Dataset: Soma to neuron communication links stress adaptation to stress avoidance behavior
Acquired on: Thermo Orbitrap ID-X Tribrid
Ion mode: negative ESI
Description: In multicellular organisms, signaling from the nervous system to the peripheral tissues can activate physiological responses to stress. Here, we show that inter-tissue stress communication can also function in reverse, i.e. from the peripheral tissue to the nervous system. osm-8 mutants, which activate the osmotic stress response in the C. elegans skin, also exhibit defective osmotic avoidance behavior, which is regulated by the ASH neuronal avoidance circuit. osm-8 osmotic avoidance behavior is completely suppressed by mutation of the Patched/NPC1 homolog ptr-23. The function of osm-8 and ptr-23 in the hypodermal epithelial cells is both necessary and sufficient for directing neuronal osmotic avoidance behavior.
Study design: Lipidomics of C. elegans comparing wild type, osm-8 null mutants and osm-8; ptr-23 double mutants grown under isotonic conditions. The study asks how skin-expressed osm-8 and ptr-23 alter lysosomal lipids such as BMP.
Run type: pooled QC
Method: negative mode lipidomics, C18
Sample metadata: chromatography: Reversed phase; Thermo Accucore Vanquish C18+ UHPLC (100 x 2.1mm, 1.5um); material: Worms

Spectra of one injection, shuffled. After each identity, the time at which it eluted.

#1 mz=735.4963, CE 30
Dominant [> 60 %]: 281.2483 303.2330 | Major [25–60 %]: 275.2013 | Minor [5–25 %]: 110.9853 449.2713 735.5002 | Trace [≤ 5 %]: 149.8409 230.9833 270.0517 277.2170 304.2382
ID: Likely formula C42H73O8P ([M-H]-, ion C42H72O8P-). Class: Glycerophospholipids. Retention time: 9.3 min.
Assigned peaks: 735.5002 C42H72O8P- precursor; 303.2330 C20H31O2-; 281.2483 C18H33O2-; 277.2170 C18H29O2-; 275.2013 C18H27O2-; 110.9853 CH4O4P-
Chance of each structure for C42H73O8P [M-H]-: 0.47 CCC=CCC=CCC=CCC=CCCCCCCC(=O)OC(COC(=O)CCCCCCCC=CCCCCCCCC)COP(=O)(O)OC; 0.03 CCC=CCC=CCC=CCC=CCCCCC(=O)OC(COC(=O)CCCCCCCCCC=CCCCCCCCC)COP(=O)(O)OC; 0.50 not listed

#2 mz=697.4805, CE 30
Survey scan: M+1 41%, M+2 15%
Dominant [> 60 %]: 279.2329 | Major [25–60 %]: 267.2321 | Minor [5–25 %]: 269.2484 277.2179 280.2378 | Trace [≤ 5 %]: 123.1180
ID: Likely formula C39H71O8P ([M-H]-, ion C39H70O8P-). Class: Glycerophospholipids. Retention time: 9.5 min.
Assigned peaks: 279.2329 C18H31O2-; 277.2179 C18H29O2-; 269.2484 C17H33O2-; 267.2321 C17H31O2-; 123.1180 C9H15-
Chance of each structure for C39H71O8P [M-H]-: 0.44 CCCCCC=CCC=CCCCCCCCC(=O)OC(COC(=O)CCCCCCCC=CCCCCCCC)COP(=O)(O)OC; 0.07 CCC=CCC=CCC=CCCCCCCCCCC(=O)OC(COC(=O)CCCCCCCCCCCCCC)COP(=O)(O)OC; 0.04 CCCCC=CCC=CCCCCCCCC(=O)OC(COC(=O)CCCCCCCC=CCCCCCCCC)COP(=O)(O)OC; 0.45 not listed

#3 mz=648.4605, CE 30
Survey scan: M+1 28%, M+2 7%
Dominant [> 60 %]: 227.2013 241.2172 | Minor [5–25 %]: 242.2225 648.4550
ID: Likely formula C34H68NO8P ([M-H]-, ion C34H67NO8P-). Class: Glycerophospholipids. Retention time: 9.6 min.
Assigned peaks: 648.4550 C34H67NO8P- precursor; 241.2172 C15H29O2-; 227.2013 C14H27O2-

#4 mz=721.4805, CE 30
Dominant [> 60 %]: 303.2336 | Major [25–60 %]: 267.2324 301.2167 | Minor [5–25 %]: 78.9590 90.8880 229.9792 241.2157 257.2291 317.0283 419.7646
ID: Likely formula C41H71O8P ([M-H]-, ion C41H70O8P-). Class: Glycerophospholipids. Retention time: 8.7 min.
Assigned peaks: 303.2336 C20H31O2-; 301.2167 C20H29O2-; 267.2324 C17H31O2-; 78.9590 O3P-
Chance of each structure for C41H71O8P [M-H]-: 0.46 CCC=CCC=CCC=CCC=CCCCCCCC(=O)OC(COC(=O)CCCCCCCC=CCCCCCCC)COP(=O)(O)OC; 0.03 CCC=CCC=CCC=CCC=CCCCCC(=O)OC(COC(=O)CCCCCCCC=CCCCCCCCC)COP(=O)(O)OCC; 0.51 not listed

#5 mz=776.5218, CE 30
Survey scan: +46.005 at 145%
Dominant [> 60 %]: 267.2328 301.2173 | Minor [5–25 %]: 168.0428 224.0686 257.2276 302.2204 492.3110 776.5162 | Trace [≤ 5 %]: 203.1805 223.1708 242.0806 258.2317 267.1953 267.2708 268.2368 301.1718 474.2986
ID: Likely formula C44H76NO8P ([M-H]-, ion C44H75NO8P-). Class: Glycerophospholipids. Retention time: 8.9 min.
Assigned peaks: 776.5162 C44H75NO8P- precursor; 301.2173 C20H29O2-; 267.2328 C17H31O2-; 257.2276 C19H29-; 224.0686 C7H15NO5P-; 203.1805 C15H23-; 168.0428 C4H11NO4P-
Chance of each structure for C44H76NO8P [M-H]-: 0.13 CCC=CCC=CCC=CCC=CCC=CCCCC(=O)OC(COC(=O)CCCCCCCC=CCCCCCCC)COP(=O)(O)OCCN(C)C (in silico); 0.03 CCC=CCC=CCC=CCC=CCC=CCCCC(=O)OCC(COP(=O)(O)OCCN(C)C)OC(=O)CCCCCCCC=CCCCCCCC (in silico); 0.84 not listed

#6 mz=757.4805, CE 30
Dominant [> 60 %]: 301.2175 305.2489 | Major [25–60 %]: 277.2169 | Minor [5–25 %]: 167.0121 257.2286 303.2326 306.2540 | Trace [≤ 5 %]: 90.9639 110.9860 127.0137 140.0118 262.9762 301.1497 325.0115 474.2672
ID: Likely formula C44H71O8P ([M-H]-, ion C44H70O8P-). Class: Glycerophospholipids. Retention time: 7.6 min.
Assigned peaks: 305.2489 C20H33O2-; 303.2326 C20H31O2-; 301.2175 C20H29O2-; 277.2169 C18H29O2-; 167.0121 C4H8O5P-; 110.9860 CH4O4P-
Chance of each structure for C44H71O8P [M-H]-: 0.14 CCC=CCC=CCC=CCC=CCC=CCCCC(=O)OC(COC(=O)CCCC=CCC=CCC=CCCCCCCCC)COP(=O)(O)OC (in silico); 0.86 not listed

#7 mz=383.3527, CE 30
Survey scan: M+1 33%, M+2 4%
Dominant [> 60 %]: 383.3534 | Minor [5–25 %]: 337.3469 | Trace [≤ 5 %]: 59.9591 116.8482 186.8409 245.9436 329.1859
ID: The ion is C24H47O3-. Retention time: 7.3 min.
Assigned peaks: 383.3534 C24H47O3- precursor; 337.3469 C23H45O- (CH2O2 lost)

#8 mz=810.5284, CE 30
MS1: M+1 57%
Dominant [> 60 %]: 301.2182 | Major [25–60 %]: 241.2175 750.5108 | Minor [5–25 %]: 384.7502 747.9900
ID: Head-group and chain ions give phosphatidylcholine: PC 15:0_20:5, C43H76NO8P, [M+HCOO]-. Retention time: 8.1 min.
Assigned peaks: 301.2182 C20H29O2-; 241.2175 C15H29O2-

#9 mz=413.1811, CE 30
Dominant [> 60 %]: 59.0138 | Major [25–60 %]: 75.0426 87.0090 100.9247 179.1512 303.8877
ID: The ion is C20H29O9-. Another ion of the same compound would help confirm this. Retention time: 8.8 min.
Assigned peaks: 87.0090 C3H3O3-; 59.0138 C2H3O2-

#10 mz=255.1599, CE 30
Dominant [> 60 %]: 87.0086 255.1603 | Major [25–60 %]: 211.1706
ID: The ion is C14H23O4-. Another ion of the same compound would help confirm this. Retention time: 8.6 min.
Assigned peaks: 255.1603 C14H23O4- precursor; 211.1706 C13H23O2- (CO2 lost); 87.0086 C3H3O3-

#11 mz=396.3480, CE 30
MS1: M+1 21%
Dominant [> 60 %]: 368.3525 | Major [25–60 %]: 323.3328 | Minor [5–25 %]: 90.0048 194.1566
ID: The ion is C24H46NO3-. Retention time: 9.4 min.
Assigned peaks: 368.3525 C23H46NO2- (CO lost); 323.3328 C22H43O- (C2H3NO2 lost)

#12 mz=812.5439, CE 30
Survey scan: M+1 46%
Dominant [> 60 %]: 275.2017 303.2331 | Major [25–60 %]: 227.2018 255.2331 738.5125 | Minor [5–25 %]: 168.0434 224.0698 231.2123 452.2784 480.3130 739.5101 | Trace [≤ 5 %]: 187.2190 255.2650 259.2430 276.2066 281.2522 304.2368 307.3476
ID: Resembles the [M+CH3COO]- spectrum of PC 38:5 (m/z 866.5917); the precursor differs by -C4H6. 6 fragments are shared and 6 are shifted. Formula C42H76NO8P, [M+CH3COO]-. The formula is firmer than the structure. Retention time: 8.7 min.
Assigned peaks: 452.2784 C21H43NO7P-; 303.2331 C20H31O2-; 275.2017 C18H27O2-; 259.2430 C19H31-; 255.2331 C16H31O2-; 227.2018 C14H27O2-; 224.0698 C7H15NO5P-

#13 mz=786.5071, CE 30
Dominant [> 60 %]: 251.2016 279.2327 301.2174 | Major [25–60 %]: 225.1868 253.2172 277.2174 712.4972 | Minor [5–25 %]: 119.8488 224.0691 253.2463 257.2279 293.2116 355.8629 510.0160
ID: Likely formula C45H74NO8P ([M-H]-, ion C45H73NO8P-). Class: Glycerophospholipids. Retention time: 7.4 min.
Assigned peaks: 301.2174 C20H29O2-; 293.2116 C18H29O3-; 279.2327 C18H31O2-; 277.2174 C18H29O2-; 257.2279 C19H29-; 253.2172 C16H29O2-; 251.2016 C16H27O2-; 225.1868 C14H25O2-; 224.0691 C7H15NO5P-
Chance of each structure for C45H74NO8P [M-H]-: 0.21 CCC=CCC=CCC=CCC=CCC=CCCCC(=O)OC(COC(=O)CCCCCCCC=CCC=CCC=CCC)COP(=O)(O)OCCN(C)C; 0.14 CCC=CCC=CCC=CCC=CCC=CCCCC(=O)OCC(COP(=O)(O)OCCN(C)C)OC(=O)CCCCCCCC=CCC=CCC=CCC; 0.65 not listed

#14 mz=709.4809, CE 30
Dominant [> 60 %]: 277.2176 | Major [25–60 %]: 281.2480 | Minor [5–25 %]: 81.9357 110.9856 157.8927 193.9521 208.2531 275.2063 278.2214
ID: Likely formula C40H71O8P ([M-H]-, ion C40H70O8P-). Class: Glycerophospholipids. Retention time: 9.1 min.
Assigned peaks: 281.2480 C18H33O2-; 277.2176 C18H29O2-; 110.9856 CH4O4P-
Chance of each structure for C40H71O8P [M-H]-: 0.48 CCC=CCC=CCC=CCCCCCCCC(=O)OC(COC(=O)CCCCCCCC=CCCCCCCCC)COP(=O)(O)OC; 0.52 not listed

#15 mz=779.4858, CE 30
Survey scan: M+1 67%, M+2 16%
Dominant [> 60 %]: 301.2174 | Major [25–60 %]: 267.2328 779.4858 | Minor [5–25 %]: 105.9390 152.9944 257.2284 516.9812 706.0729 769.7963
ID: PG 17:1_20:5, C43H73O10P, [M-H]-; phosphatidylglycerol (or its isomer BMP) by its class-specific fragments. Retention time: 7.3 min.
Assigned peaks: 779.4858 C43H72O10P- precursor; 301.2174 C20H29O2-; 267.2328 C17H31O2-; 257.2284 C19H29-

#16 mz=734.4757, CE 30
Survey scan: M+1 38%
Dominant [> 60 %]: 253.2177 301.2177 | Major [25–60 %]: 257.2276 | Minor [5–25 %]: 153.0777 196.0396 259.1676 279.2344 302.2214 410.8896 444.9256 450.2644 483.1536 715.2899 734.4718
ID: Likely formula C41H70NO8P ([M-H]-, ion C41H69NO8P-). Class: Glycerophospholipids. Retention time: 8.1 min.
Assigned peaks: 734.4718 C41H69NO8P- precursor; 301.2177 C20H29O2-; 257.2276 C19H29-; 253.2177 C16H29O2-; 153.0777 C5H13O5-

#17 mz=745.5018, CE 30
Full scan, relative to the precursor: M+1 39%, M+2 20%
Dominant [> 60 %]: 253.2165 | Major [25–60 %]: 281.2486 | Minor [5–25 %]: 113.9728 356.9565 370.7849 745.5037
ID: Likely formula C40H75O10P ([M-H]-, ion C40H74O10P-). Class: Glycerophospholipids. Retention time: 8.9 min.
Assigned peaks: 745.5037 C40H74O10P- precursor; 281.2486 C18H33O2-; 253.2165 C16H29O2-

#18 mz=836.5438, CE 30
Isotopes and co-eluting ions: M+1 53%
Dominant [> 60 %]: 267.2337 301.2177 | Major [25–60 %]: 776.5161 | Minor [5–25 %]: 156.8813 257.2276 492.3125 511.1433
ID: Likely formula C45H78NO8P ([M+HCOO]-, ion C46H79NO10P-). Class: Glycerophospholipids. Retention time: 8.8 min.
Assigned peaks: 301.2177 C20H29O2-; 267.2337 C17H31O2-; 257.2276 C19H29-

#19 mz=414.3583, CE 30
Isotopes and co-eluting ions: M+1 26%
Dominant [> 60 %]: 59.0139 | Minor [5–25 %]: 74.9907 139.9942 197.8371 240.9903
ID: The ion is C24H48NO4-. Retention time: 7.4 min.
Assigned peaks: 59.0139 C2H3O2-

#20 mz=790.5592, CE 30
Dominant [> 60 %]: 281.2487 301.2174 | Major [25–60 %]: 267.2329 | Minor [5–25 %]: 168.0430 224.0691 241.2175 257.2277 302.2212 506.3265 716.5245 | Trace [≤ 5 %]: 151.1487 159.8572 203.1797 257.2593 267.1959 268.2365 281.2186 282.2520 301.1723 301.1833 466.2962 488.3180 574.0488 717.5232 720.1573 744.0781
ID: The ion is C42H81NO10P-. Class: Glycerophospholipids. Retention time: 10.0 min.
Assigned peaks: 716.5245 C39H75NO8P- (C3H6O2 lost); 506.3265 C25H49NO7P-; 301.2174 C20H29O2-; 281.2487 C18H33O2-; 267.2329 C17H31O2-; 257.2277 C19H29-; 241.2175 C15H29O2-; 224.0691 C7H15NO5P-; 203.1797 C15H23-; 168.0430 C4H11NO4P-

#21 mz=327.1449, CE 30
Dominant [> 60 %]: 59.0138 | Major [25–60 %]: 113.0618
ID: The ion is C16H23O7-. Retention time: 9.3 min.
Assigned peaks: 113.0618 C6H9O2-; 59.0138 C2H3O2-

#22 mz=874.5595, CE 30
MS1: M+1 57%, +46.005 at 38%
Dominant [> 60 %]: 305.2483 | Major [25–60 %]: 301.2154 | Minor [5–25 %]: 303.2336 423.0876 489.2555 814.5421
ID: Likely formula C48H80NO8P ([M+HCOO]-, ion C49H81NO10P-). Class: Glycerophospholipids. Retention time: 8.5 min.
Assigned peaks: 305.2483 C20H33O2-; 303.2336 C20H31O2-
